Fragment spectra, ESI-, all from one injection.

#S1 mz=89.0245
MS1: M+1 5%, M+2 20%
43.019  39 = C2H3O- (CH2O2 lost)
45.983  13
63.025  14
89.024  100 = C3H5O3- precursor
Result: Composition C3H5O3-; not identified further. Estimated probability 1.00. RT 297 s. Collision energy 77.

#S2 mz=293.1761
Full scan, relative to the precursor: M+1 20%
71.014  7 = C3H3O2-
154.092  5
220.147  58 = C14H20O2-•
221.155  100 = C14H21O2- (C3H4O2 lost)
236.106  72 = C13H16O4-•
Result: Formula only (level 4): ion C17H25O4-; adduct uncertain. RT 373 s. Collision energy 77.

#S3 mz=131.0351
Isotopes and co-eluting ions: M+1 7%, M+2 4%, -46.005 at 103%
55.019  25 = C3H3O- (C2H4O3 lost)
65.015  19
85.066  53
99.009  100 = C4H3O3- (CH4O lost)
131.036  33 = C5H7O4- precursor
Result: Composition C5H7O4-; not identified further. Estimated probability 1.00. RT 206 s. Collision energy 77.

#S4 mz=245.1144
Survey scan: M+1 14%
88.041  24 = C3H6NO2- (C7H11NO3 lost)
115.004  30 = C4H3O4- (C6H14N2O lost)
129.103  100 = C6H13N2O- (C4H4O4 lost)
130.088  19 = C6H12NO2- (C4H5NO3 lost)
201.125  31 = C9H17N2O3- (CO2 lost)
Result: Composition C10H17N2O5-; not identified further. Class: Carboxylic acids and derivatives. Estimated probability 1.00. RT 657 s. Collision energy 77.

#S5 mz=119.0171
59.967  7
60.975  13 = CHOS- (C3H6O lost)
76.970  50 = CHO2S- (C3H6 lost)
94.981  5
101.007  4 = C4H5OS- (H2O lost)
117.002  2
119.017  100 = C4H7O2S- precursor
Result: Best ion formula, uncertain: C4H7O2S-. Estimated probability 0.51. RT 546 s. Collision energy 77.

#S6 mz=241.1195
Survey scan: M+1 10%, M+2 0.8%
82.030  20 = C4H4NO- (C7H13NO3 lost)
112.040  8 = C5H6NO2- (C6H11NO2 lost)
127.052  3
130.087  8 = C6H12NO2- (C5H5NO2 lost)
141.104  18 = C7H13N2O- (C4H4O3 lost)
169.098  4
197.130  100 = C10H17N2O2- (CO2 lost)
241.119  57 = C11H17N2O4- precursor
Result: Likely formula C11H18N2O4 ([M-H]-, ion C11H17N2O4-). Class: Carboxylic acids and derivatives. Estimated probability 1.00. RT 228 s. Collision energy 77.
Structure candidates for C11H18N2O4 [M-H]-, most likely first: Pyroglutamylleucine, CC(C)CC(NC(=O)C1CCC(=O)N1)C(=O)O, p=41%; PyroglutamylIsoleucine, CCC(C)C(NC(=O)C1CCC(=O)N1)C(=O)O, p=28%; 2-[(5-oxopyrrolidine-2-carbonyl)amino]hexanoic acid, CCCCC(NC(=O)C1CCC(=O)N1)C(=O)O, p=5%; none of these, p=26%

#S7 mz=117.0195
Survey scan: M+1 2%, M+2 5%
73.030  100 = C3H5O2- (CO2 lost)
99.009  6 = C4H3O3- (H2O lost)
99.926  5
117.019  29 = C4H5O4- precursor
Result: Likely formula C4H6O4 ([M-H]-, ion C4H5O4-). Estimated probability 0.97. RT 474 s. Collision energy 77.
Structure candidates for C4H6O4 [M-H]-, most likely first: Succinic acid, O=C(O)CCC(=O)O, p=37%; none of these, p=63%

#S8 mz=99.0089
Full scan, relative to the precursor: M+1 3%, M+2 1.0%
41.999  20
55.019  93 = C3H3O- (CO2 lost)
99.009  100 = C4H3O3- precursor
Result: Likely formula C4H4O3 ([M-H]-, ion C4H3O3-). Estimated probability 0.99. RT 207 s. Collision energy 77.
Structure candidates for C4H4O3 [M-H]-, most likely first: Succinic anhydride, O=C1CCC(=O)O1, p=33%; 4-oxobut-3-enoic acid, O=C=CCC(=O)O, p=5%; 3-methyloxirene-2-carboxylic acid, CC1=C(C(=O)O)O1, p=4%; 2H-oxete-3-carboxylic acid, O=C(O)C1=COC1, p=4%; none of these, p=54%

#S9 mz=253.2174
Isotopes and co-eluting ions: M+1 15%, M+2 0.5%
54.064  1
57.997  2
72.978  2
98.107  1
209.155  10 = C13H21O2- (C3H8 lost)
253.217  100 = C16H29O2- precursor
Result: Composition C16H29O2-; not identified further. Possibly formed in the source. Estimated probability 1.00. RT 194 s. Collision energy 77.

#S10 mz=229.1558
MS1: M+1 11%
116.072  23 = C5H10NO2- (C6H11NO lost)
130.077  6
130.087  29 = C6H12NO2- (C5H9NO lost)
185.166  67 = C10H21N2O- (CO2 lost)
229.156  100 = C11H21N2O3- precursor
Result: Likely formula C11H22N2O3 ([M-H]-, ion C11H21N2O3-). Class: Carboxylic acids and derivatives. Estimated probability 1.00. RT 184 s. Collision energy 77.
Structure candidates for C11H22N2O3 [M-H]-, most likely first: Valylleucine, CC(C)CC(NC(=O)C(N)C(C)C)C(=O)O, p=24%; ValylIsoleucine, CCC(C)C(NC(=O)C(N)C(C)C)C(=O)O, p=15%; Leucylvaline, CC(C)CC(N)C(=O)NC(C(=O)O)C(C)C, p=3%; none of these, p=58%

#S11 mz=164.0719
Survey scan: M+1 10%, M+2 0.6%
72.009  50 = C2H2NO2- (C7H8 lost)
91.056  8 = C7H7- (piece *Cc1ccccc1)
103.055  13 = C8H7- (CH3NO2 lost)
147.045  100 = C9H7O2- (NH3 lost)
164.072  58 = C9H10NO2- precursor
Result: [M-H]- of C9H11NO2: Phenylalanine, NC(Cc1ccccc1)C(=O)O. Class: Carboxylic acids and derivatives. Estimated probability 0.97. RT 299 s. Collision energy 77.
Structure candidates for C9H11NO2 [M-H]-, most likely first: Phenylalanine, NC(Cc1ccccc1)C(=O)O, p=97%; none of these, p=3%

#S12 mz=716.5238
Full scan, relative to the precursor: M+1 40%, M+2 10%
78.959  18 = O3P-
90.120  4
140.013  6
155.974  4
253.216  7
255.233  41 = C16H31O2-
281.249  100 = C18H33O2-
296.698  4
353.276  4
Result: Head-group and chain ions give phosphatidylethanolamine: PE 16:0_18:1, C39H76NO8P, [M-H]-. RT 580 s. Collision energy 77.

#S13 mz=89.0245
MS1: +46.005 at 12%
43.019  42 = C2H3O- (CH2O2 lost)
68.884  15
74.981  16
89.025  100 = C3H5O3- precursor
Result: Composition C3H5O3-; not identified further. Estimated probability 1.00. RT 196 s. Collision energy 77.

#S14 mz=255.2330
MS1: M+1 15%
177.913  1
183.140  1 = C11H19O2- (C5H12 lost)
213.051  1
237.223  1 = C16H29O- (H2O lost)
255.233  100 = C16H31O2- precursor
Result: Composition C16H31O2-; not identified further. Possibly formed in the source. Estimated probability 0.98. RT 184 s. Collision energy 77.

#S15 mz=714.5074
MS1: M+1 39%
78.959  14 = O3P-
140.012  6 = C2H7NO4P-
196.039  3
253.217  100 = C16H29O2-
267.233  9 = C17H31O2-
281.249  51 = C18H33O2-
Result: phosphatidylethanolamine; PE 16:1_18:1; C39H74NO8P; [M-H]-. RT 212 s. Collision energy 77.

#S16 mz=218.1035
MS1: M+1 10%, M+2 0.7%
59.014  7 = C2H3O2- acetate or sugar cross-ring ion
71.014  17 = C3H3O2- (C6H13NO3 lost)
71.050  33 = C4H7O- (piece *C(C)(C)CO)
79.000  3
88.041  100 = C3H6NO2- (C6H10O3 lost)
90.111  3
99.046  6 = C5H7O2- (C4H9NO3 lost)
105.960  3
146.082  76 = C6H12NO3- (piece *NC(=O)C(O)C(C)(C)CO)
218.104  16 = C9H16NO5- precursor
Result: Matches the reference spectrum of pantothenic acid. Formula C9H17NO5, ion [M-H]-, structure C(=O)(NCCC(=O)O)C(O)C(C)(C)CO. Class: Organic oxygen compounds > Organooxygen compounds. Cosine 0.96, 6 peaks. RT 388 s. Collision energy 77.

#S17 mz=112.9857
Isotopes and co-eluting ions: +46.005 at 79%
44.906  16
62.924  18
68.996  100 = CF3- (CO2 lost)
108.017  16
Result: Likely formula C2HF3O2 ([M-H]-, ion C2F3O2-). Class: Carboxylic acids and derivatives. Estimated probability 0.95. RT 510 s. Collision energy 77.
Structure candidates for C2HF3O2 [M-H]-, most likely first: Trifluoroacetic acid, O=C(O)C(F)(F)F, p=48%; 2,2-difluoro-2-hydroxyacetyl fluoride, O=C(F)C(O)(F)F, p=10%; 3,3,4-trifluorodioxetane, FC1OOC1(F)F, p=5%; none of these, p=37%

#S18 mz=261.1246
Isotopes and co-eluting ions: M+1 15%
60.003  14
77.993  14
91.056  33 = C7H7- (C7H10N2O3 lost)
113.072  100 = C5H9N2O- (C9H8O2 lost)
147.046  32 = C9H7O2- (C5H10N2O lost)
261.125  55 = C14H17N2O3- precursor
Result: Composition C14H17N2O3-; not identified further. Class: Carboxylic acids and derivatives. Estimated probability 1.00. RT 280 s. Collision energy 77.

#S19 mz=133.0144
61.996  30
71.014  53 = C3H3O2- (CH2O3 lost)
97.931  28
115.004  100 = C4H3O4- (H2O lost)
Result: Composition C4H5O5-; not identified further. Estimated probability 1.00. RT 694 s. Collision energy 77.

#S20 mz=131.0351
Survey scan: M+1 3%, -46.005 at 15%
61.989  18
87.045  100 = C4H7O2- (CO2 lost)
112.060  5
113.024  5 = C5H5O3- (H2O lost)
131.035  41 = C5H7O4- precursor
Result: Composition C5H7O4-; not identified further. Class: Fatty Acyls. Estimated probability 1.00. RT 634 s. Collision energy 77.

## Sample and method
Sample origin: Escherichia coli
MS platform: Thermo Orbitrap Exploris 240
Material: bacterial cell pellet
Time: 2 h
Dose: 4x MIC
Strain: clinical isolate
Run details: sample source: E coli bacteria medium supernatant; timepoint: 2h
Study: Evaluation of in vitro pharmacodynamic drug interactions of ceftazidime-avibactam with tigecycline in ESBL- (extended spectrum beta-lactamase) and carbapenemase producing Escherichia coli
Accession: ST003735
